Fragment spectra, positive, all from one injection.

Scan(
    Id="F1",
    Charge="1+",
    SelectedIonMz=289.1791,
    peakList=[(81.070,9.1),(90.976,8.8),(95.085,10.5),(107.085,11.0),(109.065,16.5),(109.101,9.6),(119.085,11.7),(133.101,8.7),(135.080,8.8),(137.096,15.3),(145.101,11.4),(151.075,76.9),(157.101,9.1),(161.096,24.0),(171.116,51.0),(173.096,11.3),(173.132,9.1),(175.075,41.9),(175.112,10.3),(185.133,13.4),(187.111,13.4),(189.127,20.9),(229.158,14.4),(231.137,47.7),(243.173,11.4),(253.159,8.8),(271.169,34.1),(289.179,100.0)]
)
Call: Peaks explained: 231.137 C15H19O2+, 171.116 C13H15+, 151.075 C9H11O2+. The ion is C18H25O3+. tR 569 s.

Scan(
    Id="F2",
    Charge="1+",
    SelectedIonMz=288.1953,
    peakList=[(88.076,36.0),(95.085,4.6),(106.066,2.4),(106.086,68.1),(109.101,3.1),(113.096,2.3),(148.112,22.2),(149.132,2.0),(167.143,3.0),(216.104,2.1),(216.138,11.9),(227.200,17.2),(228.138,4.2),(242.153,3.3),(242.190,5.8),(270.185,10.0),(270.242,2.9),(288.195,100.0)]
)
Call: Fragments: 106.086 C4H12NO2+, 88.076 C4H10NO+. The ion is C18H26NO2+. tR 579 s.

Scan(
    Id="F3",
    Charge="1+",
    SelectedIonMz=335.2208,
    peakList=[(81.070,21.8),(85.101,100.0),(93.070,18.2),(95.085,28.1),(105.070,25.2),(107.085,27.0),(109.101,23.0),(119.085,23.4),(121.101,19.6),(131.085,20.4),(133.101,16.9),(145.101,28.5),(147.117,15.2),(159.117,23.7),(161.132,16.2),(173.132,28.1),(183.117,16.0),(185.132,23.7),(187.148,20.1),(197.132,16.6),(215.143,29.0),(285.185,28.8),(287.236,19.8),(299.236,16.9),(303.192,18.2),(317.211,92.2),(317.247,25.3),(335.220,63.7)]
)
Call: Peaks explained: 317.211 C20H29O3+, 285.185 C19H25O2+, 215.143 C15H19O+, 85.101 C6H13+. The ion is C20H31O4+. tR 588 s.

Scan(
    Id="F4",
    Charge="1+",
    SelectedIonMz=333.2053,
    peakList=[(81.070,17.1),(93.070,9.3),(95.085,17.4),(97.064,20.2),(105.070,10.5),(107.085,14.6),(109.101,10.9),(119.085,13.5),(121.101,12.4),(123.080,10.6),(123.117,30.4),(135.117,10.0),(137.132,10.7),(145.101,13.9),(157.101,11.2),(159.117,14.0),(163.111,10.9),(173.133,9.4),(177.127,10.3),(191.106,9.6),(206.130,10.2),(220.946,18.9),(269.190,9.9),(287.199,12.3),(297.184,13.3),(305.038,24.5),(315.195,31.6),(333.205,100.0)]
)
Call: Assigned ions: 315.195 C20H27O3+, 123.117 C9H15+, 97.064 C6H9O+, 95.085 C7H11+. The ion is C20H29O4+. tR 561 s.

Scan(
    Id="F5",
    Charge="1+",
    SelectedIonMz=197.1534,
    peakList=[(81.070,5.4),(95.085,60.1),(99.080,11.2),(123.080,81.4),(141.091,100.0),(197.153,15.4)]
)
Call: Peaks explained: 141.091 C8H13O2+, 123.080 C8H11O+, 95.085 C7H11+. The ion is C12H21O2+. tR 565 s.

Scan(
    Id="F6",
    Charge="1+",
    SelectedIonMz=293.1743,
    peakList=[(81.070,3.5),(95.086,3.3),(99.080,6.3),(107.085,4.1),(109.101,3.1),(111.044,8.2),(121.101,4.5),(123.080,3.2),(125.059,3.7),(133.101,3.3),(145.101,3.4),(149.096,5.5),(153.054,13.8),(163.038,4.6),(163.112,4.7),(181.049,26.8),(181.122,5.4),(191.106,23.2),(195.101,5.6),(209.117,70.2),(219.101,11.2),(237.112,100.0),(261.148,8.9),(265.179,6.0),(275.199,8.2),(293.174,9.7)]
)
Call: The ion is C17H25O4+. tR 592 s.

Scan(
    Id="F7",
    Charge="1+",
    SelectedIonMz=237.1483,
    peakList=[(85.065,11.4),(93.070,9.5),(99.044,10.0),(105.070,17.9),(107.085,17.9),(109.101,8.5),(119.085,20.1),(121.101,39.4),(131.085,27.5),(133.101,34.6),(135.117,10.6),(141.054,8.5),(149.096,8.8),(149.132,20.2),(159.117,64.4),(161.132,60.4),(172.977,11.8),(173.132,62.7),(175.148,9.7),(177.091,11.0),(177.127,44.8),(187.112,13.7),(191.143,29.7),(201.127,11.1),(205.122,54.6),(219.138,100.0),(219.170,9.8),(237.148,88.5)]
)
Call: Fragments: 219.138 C14H19O2+, 159.117 C12H15+. Likely formula C14H20O3 ([M+H]+, ion C14H21O3+). tR 565 s.

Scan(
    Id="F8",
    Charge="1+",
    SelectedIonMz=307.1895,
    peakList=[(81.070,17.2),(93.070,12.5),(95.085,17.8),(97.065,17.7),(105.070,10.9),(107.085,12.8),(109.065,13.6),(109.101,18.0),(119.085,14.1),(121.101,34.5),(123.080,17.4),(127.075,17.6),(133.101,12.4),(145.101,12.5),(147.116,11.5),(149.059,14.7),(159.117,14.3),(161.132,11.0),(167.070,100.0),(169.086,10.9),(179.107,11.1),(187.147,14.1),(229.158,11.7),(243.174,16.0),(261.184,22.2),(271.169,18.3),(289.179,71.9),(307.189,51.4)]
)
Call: The ion is C18H27O4+. tR 575 s.

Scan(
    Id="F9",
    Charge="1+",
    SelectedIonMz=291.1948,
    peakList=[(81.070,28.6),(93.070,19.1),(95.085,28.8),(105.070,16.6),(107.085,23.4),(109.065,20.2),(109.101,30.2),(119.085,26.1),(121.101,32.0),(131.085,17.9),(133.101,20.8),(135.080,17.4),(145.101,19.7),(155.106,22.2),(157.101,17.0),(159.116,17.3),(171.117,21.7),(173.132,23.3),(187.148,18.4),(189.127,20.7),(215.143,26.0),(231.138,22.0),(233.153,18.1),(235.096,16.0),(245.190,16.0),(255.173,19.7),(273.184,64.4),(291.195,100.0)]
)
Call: Assigned ions: 273.184 C18H25O2+, 121.101 C9H13+, 109.101 C8H13+, 95.085 C7H11+. The ion is C18H27O3+. tR 566 s.

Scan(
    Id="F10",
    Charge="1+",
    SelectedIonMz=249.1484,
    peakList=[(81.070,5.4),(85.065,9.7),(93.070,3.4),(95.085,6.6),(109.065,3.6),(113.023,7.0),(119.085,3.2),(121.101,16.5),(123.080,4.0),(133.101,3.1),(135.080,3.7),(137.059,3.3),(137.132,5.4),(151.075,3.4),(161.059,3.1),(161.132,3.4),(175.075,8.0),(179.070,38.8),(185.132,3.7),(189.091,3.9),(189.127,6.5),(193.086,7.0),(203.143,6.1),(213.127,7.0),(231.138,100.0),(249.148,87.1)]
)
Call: Main product ions: 231.138 C15H19O2+, 179.070 C10H11O3+, 121.101 C9H13+, 85.065 C5H9O+. Likely formula C15H20O3 ([M+H]+, ion C15H21O3+). tR 583 s.

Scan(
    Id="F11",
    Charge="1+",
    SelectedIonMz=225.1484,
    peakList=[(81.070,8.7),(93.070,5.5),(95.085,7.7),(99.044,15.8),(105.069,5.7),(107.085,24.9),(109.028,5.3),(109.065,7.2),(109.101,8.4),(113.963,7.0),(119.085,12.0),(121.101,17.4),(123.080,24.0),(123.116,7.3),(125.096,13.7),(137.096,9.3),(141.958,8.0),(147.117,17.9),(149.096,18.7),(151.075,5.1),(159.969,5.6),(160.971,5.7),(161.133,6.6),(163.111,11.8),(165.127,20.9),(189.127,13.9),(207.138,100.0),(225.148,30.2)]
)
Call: Fragment formulas: 207.138 C13H19O2+, 165.127 C11H17O+, 123.080 C8H11O+, 107.085 C8H11+. Likely formula C13H20O3 ([M+H]+, ion C13H21O3+). tR 568 s.

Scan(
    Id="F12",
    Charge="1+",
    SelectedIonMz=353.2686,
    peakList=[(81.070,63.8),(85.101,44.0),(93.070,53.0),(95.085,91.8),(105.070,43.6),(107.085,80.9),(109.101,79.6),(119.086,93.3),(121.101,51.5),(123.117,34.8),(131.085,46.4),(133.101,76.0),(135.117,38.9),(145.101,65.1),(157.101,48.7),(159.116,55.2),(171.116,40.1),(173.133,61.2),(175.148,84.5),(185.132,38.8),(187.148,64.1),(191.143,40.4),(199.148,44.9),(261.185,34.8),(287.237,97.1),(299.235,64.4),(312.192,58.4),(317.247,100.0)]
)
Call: Peaks explained: 317.247 C21H33O2+, 287.237 C20H31O+. Likely formula C21H36O4 ([M+H]+, ion C21H37O4+). tR 593 s.

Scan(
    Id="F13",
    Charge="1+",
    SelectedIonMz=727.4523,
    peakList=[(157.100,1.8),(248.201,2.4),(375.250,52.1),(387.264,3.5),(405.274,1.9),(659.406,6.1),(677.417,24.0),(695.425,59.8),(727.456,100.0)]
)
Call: No confident match or formula. tR 591 s.

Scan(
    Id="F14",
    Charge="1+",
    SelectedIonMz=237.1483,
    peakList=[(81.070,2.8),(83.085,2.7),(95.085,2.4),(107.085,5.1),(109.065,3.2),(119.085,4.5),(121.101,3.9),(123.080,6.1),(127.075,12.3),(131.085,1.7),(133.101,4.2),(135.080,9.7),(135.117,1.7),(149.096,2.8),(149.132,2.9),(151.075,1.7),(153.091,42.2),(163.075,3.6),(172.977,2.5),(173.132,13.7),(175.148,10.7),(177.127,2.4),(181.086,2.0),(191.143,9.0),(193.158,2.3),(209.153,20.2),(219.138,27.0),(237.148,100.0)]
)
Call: Peaks explained: 219.138 C14H19O2+, 153.091 C9H13O2+. Likely formula C14H20O3 ([M+H]+, ion C14H21O3+). tR 596 s.

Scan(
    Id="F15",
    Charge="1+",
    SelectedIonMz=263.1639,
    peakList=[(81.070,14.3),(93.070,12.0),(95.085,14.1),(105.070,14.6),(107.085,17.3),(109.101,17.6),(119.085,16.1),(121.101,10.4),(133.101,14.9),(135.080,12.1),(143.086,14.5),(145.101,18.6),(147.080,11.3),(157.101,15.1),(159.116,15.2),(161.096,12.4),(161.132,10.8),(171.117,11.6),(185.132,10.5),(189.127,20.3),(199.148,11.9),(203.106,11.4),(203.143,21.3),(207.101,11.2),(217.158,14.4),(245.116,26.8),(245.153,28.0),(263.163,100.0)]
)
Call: Main product ions: 245.153 C16H21O2+, 203.143 C14H19O+, 189.127 C13H17O+, 145.101 C11H13+, 109.101 C8H13+, 107.085 C8H11+. The ion is C16H23O3+. tR 563 s.
Candidates for C16H24O4 [M+H-H2O]+, with the chance of each: 29% CC1CCCC=CC2CC(O)CC2C(O)C=CC(=O)O1; 71% not listed

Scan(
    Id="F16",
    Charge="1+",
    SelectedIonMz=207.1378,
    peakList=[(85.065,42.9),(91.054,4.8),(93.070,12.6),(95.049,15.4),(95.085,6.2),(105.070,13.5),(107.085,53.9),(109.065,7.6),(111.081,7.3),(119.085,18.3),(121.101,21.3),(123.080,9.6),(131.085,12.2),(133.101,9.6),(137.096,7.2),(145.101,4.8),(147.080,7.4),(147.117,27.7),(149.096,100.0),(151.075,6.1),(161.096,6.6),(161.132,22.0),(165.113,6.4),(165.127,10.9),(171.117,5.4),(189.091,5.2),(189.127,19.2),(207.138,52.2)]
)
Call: Peaks explained: 149.096 C10H13O+, 147.117 C11H15+, 107.085 C8H11+, 85.065 C5H9O+. The ion is C13H19O2+. May be an in-source fragment of F11. tR 566 s.

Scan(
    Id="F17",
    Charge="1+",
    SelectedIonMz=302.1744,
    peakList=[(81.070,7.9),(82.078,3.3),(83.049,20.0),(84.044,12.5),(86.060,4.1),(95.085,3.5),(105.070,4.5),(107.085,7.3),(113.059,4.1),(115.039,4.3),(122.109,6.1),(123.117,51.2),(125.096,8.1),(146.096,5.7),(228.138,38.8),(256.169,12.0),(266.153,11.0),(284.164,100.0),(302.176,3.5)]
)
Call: Main product ions: 284.164 C18H22NO2+, 228.138 C15H18NO+, 123.117 C9H15+, 83.049 C5H7O+. Likely formula C18H23NO3 ([M+H]+, ion C18H24NO3+). tR 581 s.

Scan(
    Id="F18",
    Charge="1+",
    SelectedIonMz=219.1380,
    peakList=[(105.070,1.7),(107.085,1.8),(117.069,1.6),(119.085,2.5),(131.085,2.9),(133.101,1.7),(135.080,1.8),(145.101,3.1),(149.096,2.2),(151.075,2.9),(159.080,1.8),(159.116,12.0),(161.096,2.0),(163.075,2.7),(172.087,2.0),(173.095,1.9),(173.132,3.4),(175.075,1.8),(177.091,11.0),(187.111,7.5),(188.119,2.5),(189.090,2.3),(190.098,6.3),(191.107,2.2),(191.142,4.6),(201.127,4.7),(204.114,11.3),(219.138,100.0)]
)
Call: Main product ions: 201.127 C14H17O+, 191.142 C13H19O+, 187.111 C13H15O+, 177.091 C11H13O2+, 173.132 C13H17+, 159.116 C12H15+. The ion is C14H19O2+. tR 567 s.

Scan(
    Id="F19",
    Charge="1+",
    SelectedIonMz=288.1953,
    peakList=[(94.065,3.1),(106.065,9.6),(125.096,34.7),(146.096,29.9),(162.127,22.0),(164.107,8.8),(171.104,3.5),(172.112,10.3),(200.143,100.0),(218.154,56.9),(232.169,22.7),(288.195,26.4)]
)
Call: Assigned ions: 218.154 C14H20NO+, 200.143 C14H18N+. The ion is C18H26NO2+. tR 584 s.

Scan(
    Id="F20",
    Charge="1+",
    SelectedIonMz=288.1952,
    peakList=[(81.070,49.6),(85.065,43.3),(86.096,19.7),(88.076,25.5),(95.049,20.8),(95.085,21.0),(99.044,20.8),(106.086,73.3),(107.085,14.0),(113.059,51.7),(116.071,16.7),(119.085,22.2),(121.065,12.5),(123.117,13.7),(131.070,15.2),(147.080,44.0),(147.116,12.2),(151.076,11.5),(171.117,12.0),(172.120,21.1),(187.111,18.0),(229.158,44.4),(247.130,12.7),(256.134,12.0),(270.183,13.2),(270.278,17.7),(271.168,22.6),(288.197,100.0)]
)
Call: Fragments: 113.059 C6H9O2+, 81.070 C6H9+. The ion is C18H26NO2+. tR 568 s.

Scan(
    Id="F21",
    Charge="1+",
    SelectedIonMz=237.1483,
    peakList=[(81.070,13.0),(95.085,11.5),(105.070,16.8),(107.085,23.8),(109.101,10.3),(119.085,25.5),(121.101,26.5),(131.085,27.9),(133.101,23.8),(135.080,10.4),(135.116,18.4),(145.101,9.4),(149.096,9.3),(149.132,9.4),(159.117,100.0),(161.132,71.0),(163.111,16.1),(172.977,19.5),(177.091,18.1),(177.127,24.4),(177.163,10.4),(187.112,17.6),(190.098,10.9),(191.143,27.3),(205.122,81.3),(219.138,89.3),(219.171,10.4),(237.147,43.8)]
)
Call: Main product ions: 219.138 C14H19O2+, 205.122 C13H17O2+, 161.132 C12H17+, 159.117 C12H15+. Likely formula C14H20O3 ([M+H]+, ion C14H21O3+). tR 571 s.

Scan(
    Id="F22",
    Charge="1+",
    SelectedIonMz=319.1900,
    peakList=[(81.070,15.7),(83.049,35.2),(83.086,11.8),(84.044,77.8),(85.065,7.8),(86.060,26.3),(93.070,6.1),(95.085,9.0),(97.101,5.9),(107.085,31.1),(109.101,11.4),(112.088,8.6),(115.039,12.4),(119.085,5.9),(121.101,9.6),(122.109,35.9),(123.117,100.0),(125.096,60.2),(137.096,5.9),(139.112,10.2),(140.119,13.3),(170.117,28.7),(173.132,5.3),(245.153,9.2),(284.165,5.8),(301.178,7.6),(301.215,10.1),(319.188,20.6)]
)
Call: Main product ions: 125.096 C8H13O+, 123.117 C9H15+, 83.049 C5H7O+. The ion is C19H27O4+. tR 582 s.
